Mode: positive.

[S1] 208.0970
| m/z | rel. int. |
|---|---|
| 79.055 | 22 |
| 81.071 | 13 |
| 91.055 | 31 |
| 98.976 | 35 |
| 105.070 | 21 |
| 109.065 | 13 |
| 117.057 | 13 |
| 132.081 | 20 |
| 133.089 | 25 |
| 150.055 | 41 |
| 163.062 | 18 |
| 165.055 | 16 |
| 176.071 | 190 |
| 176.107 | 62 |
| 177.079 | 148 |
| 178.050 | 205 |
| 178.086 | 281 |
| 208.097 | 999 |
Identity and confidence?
The ion is C11H14NO3+. (p = 0.99). CE 27.5.
Peaks: 79.055 C6H7+; 81.071 C6H9+; 91.055 C7H7+; 105.070 C8H9+; 109.065 C7H9O+; 132.081 C9H10N+; 150.055 C8H8NO2+; 165.055 C9H9O3+; 176.071 C10H10NO2+; 177.079 C10H11NO2+•; 178.050 C9H8NO3+; 178.086 C10H12NO2+; 208.097 C11H14NO3+ precursor
Structure candidates, most likely first: 1-(7-methoxy-1,3-benzodioxol-5-yl)-2-(methylamino)ethanol, CNCC(O)c1cc(OC)c2c(c1)OCO2 as [M+H-H2O]+ (0.08); 1-(6-methoxy-1,3-benzodioxol-5-yl)-2-(methylamino)ethanol, CNCC(O)c1cc2c(cc1OC)OCO2 as [M+H-H2O]+ (0.08); 4,5,6-trimethoxy-1H-indole, COc1cc2[nH]ccc2c(OC)c1OC as [M+H]+ (0.05); something else (0.79)

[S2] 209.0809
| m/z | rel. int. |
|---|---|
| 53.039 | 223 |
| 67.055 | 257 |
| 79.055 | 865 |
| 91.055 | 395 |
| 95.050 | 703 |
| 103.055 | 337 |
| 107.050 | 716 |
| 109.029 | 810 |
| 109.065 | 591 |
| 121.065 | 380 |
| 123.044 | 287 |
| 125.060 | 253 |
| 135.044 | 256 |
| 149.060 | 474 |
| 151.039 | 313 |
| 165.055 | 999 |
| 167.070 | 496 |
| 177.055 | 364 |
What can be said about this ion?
The ion is C11H13O4+. (p = 1.00). CE 27.5.
Peaks: 53.039 C4H5+; 67.055 C5H7+; 79.055 C6H7+; 91.055 C7H7+; 95.050 C6H7O+; 103.055 C8H7+; 107.050 C7H7O+; 109.029 C6H5O2+; 109.065 C7H9O+; 121.065 C8H9O+; 123.044 C7H7O2+; 125.060 C7H9O2+; 135.044 C8H7O2+; 149.060 C9H9O2+; 151.039 C8H7O3+; 165.055 C9H9O3+; 167.070 C9H11O3+; 177.055 C10H9O3+

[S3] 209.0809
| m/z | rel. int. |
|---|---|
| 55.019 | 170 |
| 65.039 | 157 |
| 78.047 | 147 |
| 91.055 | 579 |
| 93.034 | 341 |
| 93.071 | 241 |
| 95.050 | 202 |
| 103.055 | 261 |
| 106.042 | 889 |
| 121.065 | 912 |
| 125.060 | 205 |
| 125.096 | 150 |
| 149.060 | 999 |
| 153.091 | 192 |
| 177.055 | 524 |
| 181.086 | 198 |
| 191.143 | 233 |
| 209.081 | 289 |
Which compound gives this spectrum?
The ion is C11H13O4+. (p = 1.00). CE 27.5.
Peaks: 55.019 C3H3O+; 65.039 C5H5+; 78.047 C6H6+•; 91.055 C7H7+; 93.034 C6H5O+; 93.071 C7H9+; 95.050 C6H7O+; 103.055 C8H7+; 106.042 C7H6O+•; 121.065 C8H9O+; 125.060 C7H9O2+; 125.096 C8H13O+; 149.060 C9H9O2+; 153.091 C9H13O2+; 177.055 C10H9O3+; 181.086 C10H13O3+; 209.081 C11H13O4+ precursor

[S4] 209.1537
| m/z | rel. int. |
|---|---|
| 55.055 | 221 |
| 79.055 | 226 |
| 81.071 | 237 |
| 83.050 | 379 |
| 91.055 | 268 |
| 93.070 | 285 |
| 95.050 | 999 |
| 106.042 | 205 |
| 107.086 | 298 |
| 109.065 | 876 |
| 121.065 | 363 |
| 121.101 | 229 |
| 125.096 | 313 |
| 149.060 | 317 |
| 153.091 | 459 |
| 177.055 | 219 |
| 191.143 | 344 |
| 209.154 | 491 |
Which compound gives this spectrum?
The ion is C13H21O2+. (p = 1.00). CE 27.5.
Peaks: 55.055 C4H7+; 79.055 C6H7+; 81.071 C6H9+; 83.050 C5H7O+; 91.055 C7H7+; 93.070 C7H9+; 95.050 C6H7O+; 106.042 C7H6O+•; 107.086 C8H11+; 109.065 C7H9O+; 121.065 C8H9O+; 121.101 C9H13+; 125.096 C8H13O+; 153.091 C9H13O2+; 191.143 C13H19O+; 209.154 C13H21O2+ precursor

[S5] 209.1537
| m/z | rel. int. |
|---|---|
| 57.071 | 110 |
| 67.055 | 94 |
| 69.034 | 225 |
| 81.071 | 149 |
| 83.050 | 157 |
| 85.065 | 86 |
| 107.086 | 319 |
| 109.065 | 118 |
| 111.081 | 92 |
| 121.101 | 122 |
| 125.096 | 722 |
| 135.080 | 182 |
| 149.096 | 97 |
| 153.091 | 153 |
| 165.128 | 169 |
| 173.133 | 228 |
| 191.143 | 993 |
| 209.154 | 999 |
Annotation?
The ion is C13H21O2+. (p = 1.00). CE 27.5.
Peaks: 57.071 C4H9+; 67.055 C5H7+; 69.034 C4H5O+; 81.071 C6H9+; 83.050 C5H7O+; 85.065 C5H9O+; 107.086 C8H11+; 109.065 C7H9O+; 111.081 C7H11O+; 121.101 C9H13+; 125.096 C8H13O+; 135.080 C9H11O+; 149.096 C10H13O+; 153.091 C9H13O2+; 165.128 C11H17O+; 173.133 C13H17+; 191.143 C13H19O+; 209.154 C13H21O2+ precursor

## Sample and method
Species named by the depositors: Nyssa sinensis
Mass spectrometer: Q Exactive
Project: Reference metabolome of Nyssa sinensis, several tissues, redundant spectra removed
